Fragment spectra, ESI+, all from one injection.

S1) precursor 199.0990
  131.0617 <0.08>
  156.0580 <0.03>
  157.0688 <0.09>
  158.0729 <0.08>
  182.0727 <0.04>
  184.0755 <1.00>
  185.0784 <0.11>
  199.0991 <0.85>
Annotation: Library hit: 2-Amino-3-methyl-imidazo[4,5-f]quinoline (IQ); C11H10N4; [M+H]+; Cn1c(N)nc2c3cccnc3ccc21. Retention time: 0.6 min.
Peak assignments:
- m/z 131.0617 C8H7N2+ (loss of C3H4N2)
- m/z 158.0729 C9H8N3+ (loss of C2H3N)
- m/z 182.0727 C11H8N3+ (loss of NH3)
- m/z 184.0755 C10H8N4+•
- m/z 199.0991 precursor

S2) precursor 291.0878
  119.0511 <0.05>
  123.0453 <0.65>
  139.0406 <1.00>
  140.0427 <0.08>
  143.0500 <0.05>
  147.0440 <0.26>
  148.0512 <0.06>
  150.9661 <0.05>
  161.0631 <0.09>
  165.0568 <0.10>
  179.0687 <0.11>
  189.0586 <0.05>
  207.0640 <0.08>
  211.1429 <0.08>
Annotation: Neutral formula C15H14O6 ([M+H]+); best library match epicatechin, SMILES Oc1cc(O)c2c(c1)OC(c1ccc(O)c(O)c1)C(O)C2. Ambiguous: 3`,4,4`,5,7-Pentahydroxyflavan (Oc1cc(O)c2c(c1)OC(c1ccc(O)c(O)c1)CC2O) fits too. Retention time: 1.2 min.
Peak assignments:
- m/z 119.0511 C8H7O+ (loss of C7H8O5)
- m/z 123.0453 C7H7O2+ (loss of C8H8O4)
- m/z 139.0406 C7H7O3+ (loss of C8H8O3)
- m/z 143.0500 C10H7O+ (loss of C5H8O5)
- m/z 165.0568 C9H9O3+ (loss of C6H6O3)

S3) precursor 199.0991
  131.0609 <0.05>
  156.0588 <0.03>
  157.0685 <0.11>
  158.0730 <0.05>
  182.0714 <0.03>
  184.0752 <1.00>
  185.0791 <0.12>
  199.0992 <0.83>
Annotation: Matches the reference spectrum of 2-Amino-3-methyl-imidazo[4,5-f]quinoline (IQ). Formula C11H10N4, ion [M+H]+, structure c1cnc2ccc3c(nc(N)n3C)c2c1. Retention time: 1.2 min.
Peak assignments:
- m/z 131.0609 C8H7N2+ (loss of C3H4N2)
- m/z 184.0752 C10H8N4+•
- m/z 199.0992 precursor

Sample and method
MS platform: impact HD
This injection: run type: standard; material: mixture of 33 dietary reference standards
Title: Mixture of 33 substrates commonly found in diet - Stability test
Repository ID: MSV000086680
